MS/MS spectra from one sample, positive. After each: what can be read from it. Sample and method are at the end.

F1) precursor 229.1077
# High, over 40%
151.0754 [C9H11O2+ (loss of C2H6O3)], 169.0859 [C9H13O3+ (loss of C2H4O2)]
# Mid, 10 to 40%
123.0806, 137.0596 [C8H9O2+ (loss of C3H8O3)], 179.0702 [C10H11O3+ (loss of CH6O2)], 197.0807 [C10H13O4+ (loss of CH4O)], 215.0917 [C10H15O5+ (loss of CH2)]
# Low, up to 10%
55.0180 [C3H3O+ (loss of C8H14O4)], 79.0543 [C6H7+ (loss of C5H10O5)], 97.0652, 105.0702 [C8H9+ (loss of C3H8O5)], 107.0494 [C7H7O+ (loss of C4H10O4)], 109.0651 [C7H9O+ (loss of C4H8O4)], 111.0443, 115.0392 [C5H7O3+ (loss of C6H10O2)], 133.0648 [C9H9O+ (loss of C2H8O4)], 155.0704, 183.1015
-> C11H17O5+; most likely C11H16O5 as [M+H]+. No structure assigned. Observed at 240 s.

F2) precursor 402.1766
# High, over 40%
155.0703 [C8H11O3+], 213.0754 [C10H13O5+ (loss of C8H15NO4)], 231.0859 [C10H15O6+ (loss of C8H13NO3)], 349.1286 [C18H21O7+ (loss of 2 H2O + NH3)], 367.1388 [C18H23O8+ (loss of H2O + NH3)], 385.1490 [C18H25O9+ (loss of NH3)]
# Mid, 10 to 40%
111.0443 [C6H7O2+], 137.0597 [C8H9O2+], 167.0701 [C9H11O3+], 195.0652 [C10H11O4+], 243.1021 [C15H15O3+ (loss of C3H13NO6)], 247.0971, 261.1124 [C15H17O4+ (loss of C3H11NO5)], 275.1280 [C16H19O4+ (loss of C2H9NO5)], 289.1072 [C16H17O5+ (loss of C2H11NO4)], 293.1023 [C15H17O6+ (loss of C3H11NO3)], 303.1231 [C17H19O5+ (loss of CH9NO4)], 307.1178 [C16H19O6+ (loss of C2H9NO3)], 317.1026 [C17H17O6+ (loss of CH11NO3)], 321.0970 [C16H17O7+ (loss of C2H11NO2)], 321.1335 [C17H21O6+ (loss of CH7NO3)], 325.1287 [C16H21O7+ (loss of C2H7NO2)], 335.1133 [C17H19O7+ (loss of CH9NO2)], 339.1075 [C16H19O8+ (loss of C2H9NO)], 339.1443 [C17H23O7+ (loss of CH5NO2)], 353.1240 [C17H21O8+ (loss of CH7NO)], 367.1012, 385.1109
-> C18H28NO9+; most likely C18H24O9 as [M+NH4]+. No structure assigned. Observed at 240 s.

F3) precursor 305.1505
# High, over 40%
98.0604 [C5H8NO+], 305.1499 [precursor]
# Mid, 10 to 40%
245.1293 [C14H17N2O2+ (loss of C2H4O2)], 273.1237 [C15H17N2O3+ (loss of CH4O)], 287.1386 [C16H19N2O3+ (loss of H2O)]
# Low, up to 10%
95.0860 [C7H11+], 96.0891, 99.0444 [C5H7O2+], 120.0810 [C8H10N+ (loss of C8H11NO4)], 122.0602 [C7H8NO+ (loss of C9H13NO3)], 123.0808, 136.0759 [C8H10NO+ (loss of C8H11NO3)], 172.1332, 173.1365, 195.0648 [C10H11O4+ (loss of C6H10N2)], 199.1116 [C14H15O+ (loss of C2H6N2O3)], 202.1228 [C13H16NO+ (loss of C3H5NO3)], 230.1183 [C14H16NO2+ (loss of C2H5NO2)], 231.1133 [C13H15N2O2+ (loss of C3H6O2)], 245.0898, 255.0867, 259.1391, 260.1284 [C15H18NO3+ (loss of CH3NO)], 273.0925, 277.1559 [C15H21N2O3+ (loss of CO)], 287.1012, 287.1751, 288.1224 [C16H18NO4+ (loss of NH3)]
-> Tentative composition C16H21N2O4+. Observed at 239 s.

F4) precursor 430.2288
# High, over 40%
103.0393 [C4H7O3+], 117.0548 [C5H9O3+]
# Mid, 10 to 40%
59.0494 [C3H7O+], 161.0810 [C7H13O4+]
# Low, up to 10%
87.0443, 89.0599, 103.0757 [C5H11O2+], 133.0859, 147.0653 [C6H11O4+], 147.1015, 191.0912, 235.1177, 289.1077, 303.1238, 317.1028, 331.1179, 335.1136, 349.1288, 363.1083, 367.1391, 377.1236, 377.1610, 381.1178, 395.1341, 395.1713, 413.1446, 413.1998, 430.2242 [precursor]
-> C17H36NO11+; most likely C17H32O11 as [M+NH4]+. No structure assigned. Class: Carboxylic acids and derivatives. Observed at 240 s.
Ranked candidates for C17H32O11 [M+NH4]+: COC(=O)COCCOCCOCCOCCOCCOCCOCC(=O)O 0.44 | other 0.56

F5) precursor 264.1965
# High, over 40%
91.0545 [C7H7+ (loss of C9H19NO2)], 264.1960 [precursor]
# Mid, 10 to 40%
172.1332 [C9H18NO2+ (loss of C7H8)]
# Low, up to 10%
58.0654 [C3H8N+], 69.0699 [C5H9+ (loss of C11H17NO2)], 129.0911 [C7H13O2+ (loss of C9H13N)], 223.0949, 232.0970, 232.1335, 232.1530, 246.1127
-> C16H26NO2+; most likely C16H26NO2 as [M]+. No structure assigned. Observed at 238 s.
Ranked candidates: COC(=O)CCCCC[N+](C)(C)Cc1ccccc1 as [M]+ (in silico) 0.21 | methyl 6-[benzyl(ethyl)amino]hexanoate, CCN(CCCCCC(=O)OC)Cc1ccccc1 as [M+H]+ 0.09 | other 0.70

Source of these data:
Listed for the study as a whole: environmental samples, Synechococcus
MS platform: Q Exactive
Sample: method: positive mode, Q Exactive, MS2 DDA; material: marine DOM extract with 5 ug/mL algae extract added
Dataset: DOM LCMS Interlab Ring Trial - Lab 2
